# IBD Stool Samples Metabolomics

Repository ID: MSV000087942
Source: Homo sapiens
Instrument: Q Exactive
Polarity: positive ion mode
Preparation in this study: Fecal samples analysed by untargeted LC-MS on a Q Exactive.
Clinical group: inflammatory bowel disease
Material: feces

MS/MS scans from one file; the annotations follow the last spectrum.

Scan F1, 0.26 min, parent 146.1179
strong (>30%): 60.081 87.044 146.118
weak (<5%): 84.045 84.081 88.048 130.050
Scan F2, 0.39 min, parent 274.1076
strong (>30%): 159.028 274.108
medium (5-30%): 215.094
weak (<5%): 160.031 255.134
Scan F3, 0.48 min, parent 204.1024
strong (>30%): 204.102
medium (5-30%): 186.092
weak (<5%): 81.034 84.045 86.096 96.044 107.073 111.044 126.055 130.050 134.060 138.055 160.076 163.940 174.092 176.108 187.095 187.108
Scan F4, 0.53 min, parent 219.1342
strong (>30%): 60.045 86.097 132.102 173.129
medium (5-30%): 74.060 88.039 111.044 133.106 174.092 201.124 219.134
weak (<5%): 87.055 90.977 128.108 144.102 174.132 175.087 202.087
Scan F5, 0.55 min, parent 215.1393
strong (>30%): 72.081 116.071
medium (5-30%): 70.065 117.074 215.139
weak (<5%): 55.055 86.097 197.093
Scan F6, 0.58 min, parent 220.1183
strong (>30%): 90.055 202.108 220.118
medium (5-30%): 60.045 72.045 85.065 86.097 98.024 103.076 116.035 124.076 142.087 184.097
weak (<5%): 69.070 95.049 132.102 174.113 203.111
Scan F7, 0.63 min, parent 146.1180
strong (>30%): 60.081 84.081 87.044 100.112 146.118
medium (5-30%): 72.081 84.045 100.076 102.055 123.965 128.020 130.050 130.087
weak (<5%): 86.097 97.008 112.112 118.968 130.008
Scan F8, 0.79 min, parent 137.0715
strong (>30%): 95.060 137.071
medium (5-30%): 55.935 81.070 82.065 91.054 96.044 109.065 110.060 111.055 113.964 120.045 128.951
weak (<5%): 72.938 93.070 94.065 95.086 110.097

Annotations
F1 (146.1179): The ion is C7H16NO2+.
Peak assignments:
- m/z 60.081 C3H10N+ loss of C4H6O2
- m/z 84.045 C4H6NO+ loss of C3H10O
- m/z 84.081 C5H10N+ loss of C2H6O2
- m/z 87.044 C4H7O2+ loss of C3H9N
- m/z 146.118 C7H16NO2+ precursor
F2 (274.1076): Unassigned.
F3 (204.1024): The ion is C12H14NO2+.
Peak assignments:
- m/z 81.034 C5H5O+
- m/z 84.045 C4H6NO+
- m/z 96.044 C5H6NO+
- m/z 107.073 C7H9N+•
- m/z 111.044 C6H7O2+ loss of C6H7N
- m/z 126.055 C6H8NO2+ loss of C6H6
- m/z 134.060 C8H8NO+ loss of C4H6O
- m/z 138.055 C7H8NO2+ loss of C5H6
- m/z 160.076 C10H10NO+ loss of C2H4O
- m/z 174.092 C11H12NO+ loss of CH2O
- m/z 176.108 C11H14NO+ loss of CO
- m/z 186.092 C12H12NO+ loss of H2O
- m/z 204.102 C12H14NO2+ precursor
F4 (219.1342): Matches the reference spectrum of Serylleucine. Formula C9H18N2O4, ion [M+H]+, structure CC(C)CC(NC(=O)C(N)CO)C(=O)O. The spectrum does not separate it from Ser-Ile (CCC(C)C(NC(=O)C(N)CO)C(=O)O).
Peak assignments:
- m/z 60.045 C2H6NO+
- m/z 74.060 C3H8NO+
- m/z 86.097 C5H12N+
- m/z 87.055 C3H7N2O+
- m/z 128.108 C7H14NO+ loss of C2H5NO3
- m/z 132.102 C6H14NO2+ loss of C3H5NO2
- m/z 144.102 C7H14NO2+ loss of C2H5NO2
- m/z 173.129 C8H17N2O2+ loss of CH2O2
- m/z 201.124 C9H17N2O3+ loss of H2O
- m/z 219.134 C9H19N2O4+ precursor
F5 (215.1393): Putatively Valylproline (C10H18N2O3, [M+H]+): CC(C)C(N)C(=O)N1CCCC1C(=O)O.
Peak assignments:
- m/z 55.055 C4H7+
- m/z 70.065 C4H8N+ pyrrolinium (proline/pyrrolidine immonium)
- m/z 72.081 C4H10N+ valine immonium
- m/z 86.097 C5H12N+
- m/z 116.071 C5H10NO2+ (piece *N1CCCC1C(=O)O)
- m/z 215.139 C10H19N2O3+ precursor
F6 (220.1183): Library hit: pantothenic acid; C9H17NO5; [M+H]+; CC(C)(CO)C(O)C(=O)NCCC(=O)O.
Peak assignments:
- m/z 69.070 C5H9+
- m/z 72.045 C3H6NO+
- m/z 85.065 C5H9O+
- m/z 86.097 C5H12N+
- m/z 90.055 C3H8NO2+
- m/z 95.049 C6H7O+
- m/z 98.024 C4H4NO2+
- m/z 103.076 C5H11O2+ (piece *C(O)C(C)(C)CO)
- m/z 116.035 C4H6NO3+ (piece *C(=O)NCCC(=O)O)
- m/z 124.076 C7H10NO+ loss of C2H8O4
- m/z 142.087 C7H12NO2+ loss of C2H6O3
- m/z 174.113 C8H16NO3+ loss of CH2O2
- m/z 184.097 C9H14NO3+ loss of 2 H2O
- m/z 202.108 C9H16NO4+ loss of H2O
- m/z 220.118 C9H18NO5+ precursor
F7 (146.1180): The ion is C7H16NO2+.
Peak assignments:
- m/z 60.081 C3H10N+ loss of C4H6O2
- m/z 72.081 C4H10N+ loss of C3H6O2
- m/z 84.045 C4H6NO+ loss of C3H10O
- m/z 84.081 C5H10N+ loss of C2H6O2
- m/z 86.097 C5H12N+ loss of C2H4O2
- m/z 87.044 C4H7O2+ loss of C3H9N
- m/z 100.076 C5H10NO+ loss of C2H6O
- m/z 100.112 C6H14N+ loss of CH2O2
- m/z 102.055 C4H8NO2+ loss of C3H8
- m/z 130.087 C6H12NO2+ loss of CH4
- m/z 146.118 C7H16NO2+ precursor
F8 (137.0715): The ion is C7H9N2O+.
Peak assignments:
- m/z 81.070 C6H9+ loss of CN2O
- m/z 82.065 C5H8N+ loss of C2HNO
- m/z 94.065 C6H8N+ loss of HNCO
- m/z 95.060 C5H7N2+ loss of C2H2O
- m/z 96.044 C5H6NO+ loss of C2H3N
- m/z 110.060 C6H8NO+ loss of HCN
- m/z 111.055 C5H7N2O+ loss of C2H2
- m/z 120.045 C7H6NO+ loss of NH3
- m/z 137.071 C7H9N2O+ precursor
